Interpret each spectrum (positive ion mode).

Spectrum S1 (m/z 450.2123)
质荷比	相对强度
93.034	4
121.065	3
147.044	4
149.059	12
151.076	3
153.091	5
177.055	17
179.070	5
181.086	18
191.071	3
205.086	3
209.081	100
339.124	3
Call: Ion C23H32NO8+, likely [M+NH4]+ of C23H28O8; structure open. (p = 0.98). Elutes at 4.3 min.
Assigned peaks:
  m/z 93.034 C6H5O+
  m/z 149.059 C9H9O2+
  m/z 153.091 C9H13O2+
  m/z 177.055 C10H9O3+
  m/z 179.070 C10H11O3+
  m/z 181.086 C10H13O3+
  m/z 209.081 C11H13O4+

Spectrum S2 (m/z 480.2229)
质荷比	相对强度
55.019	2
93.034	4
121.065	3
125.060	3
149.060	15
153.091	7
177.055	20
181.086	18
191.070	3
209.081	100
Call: Ion C24H34NO9+, likely [M+NH4]+ of C24H30O9; structure open. (p = 0.96). Elutes at 4.3 min.
Assigned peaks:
  m/z 93.034 C6H5O+
  m/z 149.060 C9H9O2+
  m/z 153.091 C9H13O2+
  m/z 177.055 C10H9O3+
  m/z 181.086 C10H13O3+
  m/z 209.081 C11H13O4+

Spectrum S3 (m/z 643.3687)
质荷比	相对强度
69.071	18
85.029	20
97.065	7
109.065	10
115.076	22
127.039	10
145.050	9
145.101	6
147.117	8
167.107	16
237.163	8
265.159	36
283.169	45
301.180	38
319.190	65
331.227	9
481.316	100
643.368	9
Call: Ion C33H55O12+, likely [M+H]+ of C33H54O12; structure open. Class: Steroids and steroid derivatives. (p = 0.99). Elutes at 4.3 min.
Assigned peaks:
  m/z 69.071 C5H9+
  m/z 85.029 C4H5O2+
  m/z 97.065 C6H9O+
  m/z 109.065 C7H9O+
  m/z 115.076 C6H11O2+
  m/z 127.039 C6H7O3+
  m/z 145.050 C6H9O4+
  m/z 145.101 C11H13+
  m/z 147.117 C11H15+
  m/z 167.107 C10H15O2+
  m/z 237.163 C18H21+
  m/z 265.159 C19H21O+
  m/z 283.169 C19H23O2+
  m/z 301.180 C19H25O3+
  m/z 319.190 C19H27O4+
  m/z 331.227 C21H31O3+
  m/z 481.316 C27H45O7+ (C6H10O5 lost)
  m/z 643.368 C33H55O12+ (precursor)

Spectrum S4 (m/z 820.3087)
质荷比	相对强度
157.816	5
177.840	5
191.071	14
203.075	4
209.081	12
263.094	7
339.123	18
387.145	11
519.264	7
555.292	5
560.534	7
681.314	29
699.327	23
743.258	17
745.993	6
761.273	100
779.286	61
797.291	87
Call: Unknown. Elutes at 4.3 min.

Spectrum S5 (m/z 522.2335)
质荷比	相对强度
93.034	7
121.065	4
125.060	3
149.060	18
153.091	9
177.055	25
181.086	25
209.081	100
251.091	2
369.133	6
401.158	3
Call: Ion C26H36NO10+, likely [M+NH4]+ of C26H32O10; structure open. (p = 0.96). Elutes at 4.3 min.
Assigned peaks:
  m/z 93.034 C6H5O+
  m/z 121.065 C8H9O+
  m/z 149.060 C9H9O2+
  m/z 153.091 C9H13O2+
  m/z 177.055 C10H9O3+
  m/z 181.086 C10H13O3+
  m/z 209.081 C11H13O4+

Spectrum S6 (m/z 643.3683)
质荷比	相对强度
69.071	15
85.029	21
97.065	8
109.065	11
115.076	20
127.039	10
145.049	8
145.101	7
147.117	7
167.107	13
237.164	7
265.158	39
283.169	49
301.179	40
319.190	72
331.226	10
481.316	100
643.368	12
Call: Ion C33H55O12+, likely [M+H]+ of C33H54O12; structure open. Class: Steroids and steroid derivatives. (p = 0.99). Elutes at 4.3 min.
Assigned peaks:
  m/z 69.071 C5H9+
  m/z 85.029 C4H5O2+
  m/z 97.065 C6H9O+
  m/z 109.065 C7H9O+
  m/z 115.076 C6H11O2+
  m/z 127.039 C6H7O3+
  m/z 145.049 C6H9O4+
  m/z 145.101 C11H13+
  m/z 147.117 C11H15+
  m/z 167.107 C10H15O2+
  m/z 237.164 C18H21+
  m/z 265.158 C19H21O+
  m/z 283.169 C19H23O2+
  m/z 301.179 C19H25O3+
  m/z 319.190 C19H27O4+
  m/z 331.226 C21H31O3+
  m/z 481.316 C27H45O7+ (C6H10O5 lost)
  m/z 643.368 C33H55O12+ (precursor)

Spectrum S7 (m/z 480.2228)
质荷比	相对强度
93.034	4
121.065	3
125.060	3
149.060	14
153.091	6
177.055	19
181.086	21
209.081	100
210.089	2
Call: Ion C24H34NO9+, likely [M+NH4]+ of C24H30O9; structure open. (p = 0.97). Elutes at 4.3 min.
Assigned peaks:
  m/z 93.034 C6H5O+
  m/z 149.060 C9H9O2+
  m/z 153.091 C9H13O2+
  m/z 177.055 C10H9O3+
  m/z 181.086 C10H13O3+
  m/z 209.081 C11H13O4+

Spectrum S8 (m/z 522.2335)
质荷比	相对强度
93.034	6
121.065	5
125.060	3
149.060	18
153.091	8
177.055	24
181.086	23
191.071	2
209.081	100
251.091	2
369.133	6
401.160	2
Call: Ion C26H36NO10+, likely [M+NH4]+ of C26H32O10; structure open. (p = 0.96). Elutes at 4.3 min.
Assigned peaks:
  m/z 93.034 C6H5O+
  m/z 121.065 C8H9O+
  m/z 149.060 C9H9O2+
  m/z 153.091 C9H13O2+
  m/z 177.055 C10H9O3+
  m/z 181.086 C10H13O3+
  m/z 209.081 C11H13O4+

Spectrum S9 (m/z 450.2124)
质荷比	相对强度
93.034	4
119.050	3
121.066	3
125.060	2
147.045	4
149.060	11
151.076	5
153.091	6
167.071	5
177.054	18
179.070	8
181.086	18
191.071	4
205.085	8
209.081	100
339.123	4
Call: The ion is C23H32NO8+. (p = 0.95). Elutes at 4.3 min.
Assigned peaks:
  m/z 147.045 C9H7O2+
  m/z 149.060 C9H9O2+
  m/z 151.076 C9H11O2+
  m/z 153.091 C9H13O2+
  m/z 167.071 C9H11O3+
  m/z 177.054 C10H9O3+
  m/z 179.070 C10H11O3+
  m/z 181.086 C10H13O3+
  m/z 205.085 C12H13O3+
  m/z 209.081 C11H13O4+

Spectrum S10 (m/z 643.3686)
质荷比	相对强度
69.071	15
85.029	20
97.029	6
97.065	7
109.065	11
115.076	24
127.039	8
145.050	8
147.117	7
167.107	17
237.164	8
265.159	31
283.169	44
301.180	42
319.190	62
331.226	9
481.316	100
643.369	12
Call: Ion C33H55O12+, likely [M+H]+ of C33H54O12; structure open. Class: Steroids and steroid derivatives. (p = 0.99). Elutes at 4.3 min.
Assigned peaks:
  m/z 69.071 C5H9+
  m/z 85.029 C4H5O2+
  m/z 97.029 C5H5O2+
  m/z 97.065 C6H9O+
  m/z 109.065 C7H9O+
  m/z 115.076 C6H11O2+
  m/z 127.039 C6H7O3+
  m/z 145.050 C6H9O4+
  m/z 147.117 C11H15+
  m/z 167.107 C10H15O2+
  m/z 237.164 C18H21+
  m/z 265.159 C19H21O+
  m/z 283.169 C19H23O2+
  m/z 301.180 C19H25O3+
  m/z 319.190 C19H27O4+
  m/z 331.226 C21H31O3+
  m/z 481.316 C27H45O7+ (C6H10O5 lost)
  m/z 643.369 C33H55O12+ (precursor)

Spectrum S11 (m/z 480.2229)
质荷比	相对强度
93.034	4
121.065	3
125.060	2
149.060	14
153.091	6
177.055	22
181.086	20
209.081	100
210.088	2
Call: Ion C24H34NO9+, likely [M+NH4]+ of C24H30O9; structure open. (p = 0.97). Elutes at 4.3 min.
Assigned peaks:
  m/z 93.034 C6H5O+
  m/z 149.060 C9H9O2+
  m/z 153.091 C9H13O2+
  m/z 177.055 C10H9O3+
  m/z 181.086 C10H13O3+
  m/z 209.081 C11H13O4+

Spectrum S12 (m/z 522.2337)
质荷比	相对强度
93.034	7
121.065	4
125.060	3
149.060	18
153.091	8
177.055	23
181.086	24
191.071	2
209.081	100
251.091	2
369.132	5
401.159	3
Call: Ion C26H36NO10+, likely [M+NH4]+ of C26H32O10; structure open. (p = 0.96). Elutes at 4.3 min.
Assigned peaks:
  m/z 93.034 C6H5O+
  m/z 121.065 C8H9O+
  m/z 149.060 C9H9O2+
  m/z 153.091 C9H13O2+
  m/z 177.055 C10H9O3+
  m/z 181.086 C10H13O3+
  m/z 209.081 C11H13O4+

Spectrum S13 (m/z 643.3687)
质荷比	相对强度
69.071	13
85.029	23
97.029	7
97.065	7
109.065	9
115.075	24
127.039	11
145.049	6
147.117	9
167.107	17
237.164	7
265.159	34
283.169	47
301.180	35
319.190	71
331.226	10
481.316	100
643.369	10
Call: Ion C33H55O12+, likely [M+H]+ of C33H54O12; structure open. Class: Steroids and steroid derivatives. (p = 0.99). Elutes at 4.3 min.
Assigned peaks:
  m/z 69.071 C5H9+
  m/z 85.029 C4H5O2+
  m/z 97.029 C5H5O2+
  m/z 97.065 C6H9O+
  m/z 109.065 C7H9O+
  m/z 115.075 C6H11O2+
  m/z 127.039 C6H7O3+
  m/z 145.049 C6H9O4+
  m/z 147.117 C11H15+
  m/z 167.107 C10H15O2+
  m/z 237.164 C18H21+
  m/z 265.159 C19H21O+
  m/z 283.169 C19H23O2+
  m/z 301.180 C19H25O3+
  m/z 319.190 C19H27O4+
  m/z 331.226 C21H31O3+
  m/z 481.316 C27H45O7+ (C6H10O5 lost)
  m/z 643.369 C33H55O12+ (precursor)

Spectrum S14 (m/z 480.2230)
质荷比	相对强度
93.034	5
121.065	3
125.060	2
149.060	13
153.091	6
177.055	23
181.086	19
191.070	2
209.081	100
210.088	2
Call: Ion C24H34NO9+, likely [M+NH4]+ of C24H30O9; structure open. (p = 0.97). Elutes at 4.3 min.
Assigned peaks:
  m/z 93.034 C6H5O+
  m/z 149.060 C9H9O2+
  m/z 153.091 C9H13O2+
  m/z 177.055 C10H9O3+
  m/z 181.086 C10H13O3+
  m/z 209.081 C11H13O4+

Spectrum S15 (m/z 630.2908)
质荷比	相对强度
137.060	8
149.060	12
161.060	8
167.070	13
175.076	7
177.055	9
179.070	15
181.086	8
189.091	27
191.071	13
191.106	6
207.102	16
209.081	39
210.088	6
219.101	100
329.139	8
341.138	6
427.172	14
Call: Ion C33H44NO11+, likely [M+NH4]+ of C33H40O11; structure open. (p = 0.96). Elutes at 4.3 min.
Assigned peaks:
  m/z 137.060 C8H9O2+
  m/z 149.060 C9H9O2+
  m/z 161.060 C10H9O2+
  m/z 167.070 C9H11O3+
  m/z 175.076 C11H11O2+
  m/z 177.055 C10H9O3+
  m/z 179.070 C10H11O3+
  m/z 181.086 C10H13O3+
  m/z 189.091 C12H13O2+
  m/z 191.071 C11H11O3+
  m/z 191.106 C12H15O2+
  m/z 207.102 C12H15O3+
  m/z 209.081 C11H13O4+
  m/z 219.101 C13H15O3+
  m/z 329.139 C19H21O5+
  m/z 341.138 C20H21O5+

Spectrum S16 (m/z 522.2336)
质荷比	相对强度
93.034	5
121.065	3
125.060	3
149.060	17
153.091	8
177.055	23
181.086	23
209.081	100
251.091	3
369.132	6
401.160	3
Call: Ion C26H36NO10+, likely [M+NH4]+ of C26H32O10; structure open. (p = 0.96). Elutes at 4.4 min.
Assigned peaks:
  m/z 93.034 C6H5O+
  m/z 149.060 C9H9O2+
  m/z 153.091 C9H13O2+
  m/z 177.055 C10H9O3+
  m/z 181.086 C10H13O3+
  m/z 209.081 C11H13O4+

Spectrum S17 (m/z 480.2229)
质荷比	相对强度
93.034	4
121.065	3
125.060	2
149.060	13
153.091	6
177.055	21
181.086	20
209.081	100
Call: Ion C24H34NO9+, likely [M+NH4]+ of C24H30O9; structure open. (p = 0.96). Elutes at 4.4 min.
Assigned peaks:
  m/z 93.034 C6H5O+
  m/z 149.060 C9H9O2+
  m/z 153.091 C9H13O2+
  m/z 177.055 C10H9O3+
  m/z 181.086 C10H13O3+
  m/z 209.081 C11H13O4+

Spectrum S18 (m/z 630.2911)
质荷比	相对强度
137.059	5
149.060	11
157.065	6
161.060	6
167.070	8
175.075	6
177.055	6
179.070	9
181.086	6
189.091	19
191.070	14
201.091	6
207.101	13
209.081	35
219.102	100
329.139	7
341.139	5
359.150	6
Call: Ion C33H44NO11+, likely [M+NH4]+ of C33H40O11; structure open. (p = 0.96). Elutes at 4.4 min.
Assigned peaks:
  m/z 137.059 C8H9O2+
  m/z 149.060 C9H9O2+
  m/z 157.065 C11H9O+
  m/z 161.060 C10H9O2+
  m/z 167.070 C9H11O3+
  m/z 175.075 C11H11O2+
  m/z 177.055 C10H9O3+
  m/z 179.070 C10H11O3+
  m/z 181.086 C10H13O3+
  m/z 189.091 C12H13O2+
  m/z 191.070 C11H11O3+
  m/z 201.091 C13H13O2+
  m/z 207.101 C12H15O3+
  m/z 209.081 C11H13O4+
  m/z 219.102 C13H15O3+
  m/z 329.139 C19H21O5+
  m/z 341.139 C20H21O5+
  m/z 359.150 C20H23O6+

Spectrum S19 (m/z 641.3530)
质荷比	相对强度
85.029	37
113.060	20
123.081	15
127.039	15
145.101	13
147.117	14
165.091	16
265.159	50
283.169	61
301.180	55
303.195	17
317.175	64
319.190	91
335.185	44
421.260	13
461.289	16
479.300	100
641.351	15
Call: Ion C33H53O12+, likely [M+H]+ of C33H52O12; structure open. Class: Steroids and steroid derivatives. (p = 0.92). Elutes at 4.4 min.
Assigned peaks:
  m/z 85.029 C4H5O2+
  m/z 113.060 C6H9O2+
  m/z 123.081 C8H11O+
  m/z 127.039 C6H7O3+
  m/z 145.101 C11H13+
  m/z 147.117 C11H15+
  m/z 165.091 C10H13O2+
  m/z 265.159 C19H21O+
  m/z 283.169 C19H23O2+
  m/z 301.180 C19H25O3+
  m/z 303.195 C19H27O3+
  m/z 317.175 C19H25O4+
  m/z 319.190 C19H27O4+
  m/z 335.185 C19H27O5+
  m/z 421.260 C24H37O6+
  m/z 461.289 C27H41O6+ (C6H12O6 lost)
  m/z 479.300 C27H43O7+ (C6H10O5 lost)
  m/z 641.351 C33H53O12+ (precursor)

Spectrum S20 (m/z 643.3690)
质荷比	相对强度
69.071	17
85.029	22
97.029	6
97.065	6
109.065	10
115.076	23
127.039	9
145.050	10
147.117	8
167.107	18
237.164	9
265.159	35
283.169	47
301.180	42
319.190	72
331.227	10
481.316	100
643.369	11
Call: Ion C33H55O12+, likely [M+H]+ of C33H54O12; structure open. Class: Steroids and steroid derivatives. (p = 0.99). Elutes at 4.4 min.
Assigned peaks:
  m/z 69.071 C5H9+
  m/z 85.029 C4H5O2+
  m/z 97.029 C5H5O2+
  m/z 97.065 C6H9O+
  m/z 109.065 C7H9O+
  m/z 115.076 C6H11O2+
  m/z 127.039 C6H7O3+
  m/z 145.050 C6H9O4+
  m/z 147.117 C11H15+
  m/z 167.107 C10H15O2+
  m/z 237.164 C18H21+
  m/z 265.159 C19H21O+
  m/z 283.169 C19H23O2+
  m/z 301.180 C19H25O3+
  m/z 319.190 C19H27O4+
  m/z 331.227 C21H31O3+
  m/z 481.316 C27H45O7+ (C6H10O5 lost)
  m/z 643.369 C33H55O12+ (precursor)

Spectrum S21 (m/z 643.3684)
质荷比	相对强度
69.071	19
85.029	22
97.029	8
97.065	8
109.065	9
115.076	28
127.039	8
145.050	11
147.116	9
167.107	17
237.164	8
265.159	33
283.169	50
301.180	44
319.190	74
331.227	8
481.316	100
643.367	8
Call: Ion C33H55O12+, likely [M+H]+ of C33H54O12; structure open. Class: Steroids and steroid derivatives. (p = 0.99). Elutes at 4.4 min.
Assigned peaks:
  m/z 69.071 C5H9+
  m/z 85.029 C4H5O2+
  m/z 97.029 C5H5O2+
  m/z 97.065 C6H9O+
  m/z 109.065 C7H9O+
  m/z 115.076 C6H11O2+
  m/z 127.039 C6H7O3+
  m/z 145.050 C6H9O4+
  m/z 147.116 C11H15+
  m/z 167.107 C10H15O2+
  m/z 237.164 C18H21+
  m/z 265.159 C19H21O+
  m/z 283.169 C19H23O2+
  m/z 301.180 C19H25O3+
  m/z 319.190 C19H27O4+
  m/z 331.227 C21H31O3+
  m/z 481.316 C27H45O7+ (C6H10O5 lost)
  m/z 643.367 C33H55O12+ (precursor)

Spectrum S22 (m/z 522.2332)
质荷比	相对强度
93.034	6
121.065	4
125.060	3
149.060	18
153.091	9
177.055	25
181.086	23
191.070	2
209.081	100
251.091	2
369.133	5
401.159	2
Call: Ion C26H36NO10+, likely [M+NH4]+ of C26H32O10; structure open. (p = 0.96). Elutes at 4.4 min.
Assigned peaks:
  m/z 93.034 C6H5O+
  m/z 149.060 C9H9O2+
  m/z 153.091 C9H13O2+
  m/z 177.055 C10H9O3+
  m/z 181.086 C10H13O3+
  m/z 209.081 C11H13O4+

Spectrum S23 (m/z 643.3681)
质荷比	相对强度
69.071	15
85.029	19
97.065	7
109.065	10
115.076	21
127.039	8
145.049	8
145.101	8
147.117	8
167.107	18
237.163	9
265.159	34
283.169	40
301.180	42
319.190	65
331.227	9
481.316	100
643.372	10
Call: Ion C33H55O12+, likely [M+H]+ of C33H54O12; structure open. Class: Steroids and steroid derivatives. (p = 0.99). Elutes at 4.4 min.
Assigned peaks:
  m/z 69.071 C5H9+
  m/z 85.029 C4H5O2+
  m/z 97.065 C6H9O+
  m/z 109.065 C7H9O+
  m/z 115.076 C6H11O2+
  m/z 127.039 C6H7O3+
  m/z 145.049 C6H9O4+
  m/z 145.101 C11H13+
  m/z 147.117 C11H15+
  m/z 167.107 C10H15O2+
  m/z 237.163 C18H21+
  m/z 265.159 C19H21O+
  m/z 283.169 C19H23O2+
  m/z 301.180 C19H25O3+
  m/z 319.190 C19H27O4+
  m/z 331.227 C21H31O3+
  m/z 481.316 C27H45O7+ (C6H10O5 lost)
  m/z 643.372 C33H55O12+ (precursor)

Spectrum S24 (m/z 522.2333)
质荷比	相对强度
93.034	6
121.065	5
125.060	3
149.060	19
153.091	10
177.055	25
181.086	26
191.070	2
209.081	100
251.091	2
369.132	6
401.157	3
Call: Ion C26H36NO10+, likely [M+NH4]+ of C26H32O10; structure open. (p = 0.96). Elutes at 4.4 min.
Assigned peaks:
  m/z 93.034 C6H5O+
  m/z 121.065 C8H9O+
  m/z 149.060 C9H9O2+
  m/z 153.091 C9H13O2+
  m/z 177.055 C10H9O3+
  m/z 181.086 C10H13O3+
  m/z 209.081 C11H13O4+

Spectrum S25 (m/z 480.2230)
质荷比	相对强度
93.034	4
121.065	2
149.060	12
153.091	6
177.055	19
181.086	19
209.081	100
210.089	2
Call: Ion C24H34NO9+, likely [M+NH4]+ of C24H30O9; structure open. (p = 0.97). Elutes at 4.4 min.
Assigned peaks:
  m/z 93.034 C6H5O+
  m/z 149.060 C9H9O2+
  m/z 153.091 C9H13O2+
  m/z 177.055 C10H9O3+
  m/z 181.086 C10H13O3+
  m/z 209.081 C11H13O4+

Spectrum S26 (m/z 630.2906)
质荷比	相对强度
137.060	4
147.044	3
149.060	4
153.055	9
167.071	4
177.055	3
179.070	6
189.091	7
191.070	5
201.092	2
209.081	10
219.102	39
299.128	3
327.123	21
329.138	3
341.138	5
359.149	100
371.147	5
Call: Ion C33H44NO11+, likely [M+NH4]+ of C33H40O11; structure open. (p = 0.99). Elutes at 4.5 min.
Assigned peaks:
  m/z 137.060 C8H9O2+
  m/z 153.055 C8H9O3+
  m/z 167.071 C9H11O3+
  m/z 179.070 C10H11O3+
  m/z 189.091 C12H13O2+
  m/z 191.070 C11H11O3+
  m/z 209.081 C11H13O4+
  m/z 219.102 C13H15O3+
  m/z 327.123 C19H19O5+
  m/z 341.138 C20H21O5+
  m/z 359.149 C20H23O6+

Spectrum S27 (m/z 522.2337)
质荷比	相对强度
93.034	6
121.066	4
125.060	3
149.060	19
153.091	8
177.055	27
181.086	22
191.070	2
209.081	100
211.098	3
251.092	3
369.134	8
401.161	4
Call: Ion C26H36NO10+, likely [M+NH4]+ of C26H32O10; structure open. (p = 0.96). Elutes at 4.5 min.
Assigned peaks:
  m/z 93.034 C6H5O+
  m/z 149.060 C9H9O2+
  m/z 153.091 C9H13O2+
  m/z 177.055 C10H9O3+
  m/z 181.086 C10H13O3+
  m/z 209.081 C11H13O4+

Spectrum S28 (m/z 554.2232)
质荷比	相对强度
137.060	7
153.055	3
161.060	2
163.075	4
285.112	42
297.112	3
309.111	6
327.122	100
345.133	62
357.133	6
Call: Ion C26H36NO12+, likely [M+NH4]+ of C26H32O12; structure open. Class: 2-arylbenzofuran flavonoids. (p = 1.00). Elutes at 4.5 min.
Assigned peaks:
  m/z 137.060 C8H9O2+
  m/z 285.112 C17H17O4+
  m/z 327.122 C19H19O5+
  m/z 345.133 C19H21O6+
  m/z 357.133 C20H21O6+ (C6H15NO6 lost)

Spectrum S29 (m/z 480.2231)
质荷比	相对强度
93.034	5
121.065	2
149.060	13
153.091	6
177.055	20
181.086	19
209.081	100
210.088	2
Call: Ion C24H34NO9+, likely [M+NH4]+ of C24H30O9; structure open. (p = 0.96). Elutes at 4.5 min.
Assigned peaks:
  m/z 93.034 C6H5O+
  m/z 149.060 C9H9O2+
  m/z 153.091 C9H13O2+
  m/z 177.055 C10H9O3+
  m/z 181.086 C10H13O3+
  m/z 209.081 C11H13O4+

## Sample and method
Sample origin: Clivia miniata
Acquired on: Orbitrap Fusion
Material: leaf
Setting: botanical garden, adult live plants
Title: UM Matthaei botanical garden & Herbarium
Tags: Plant peptides
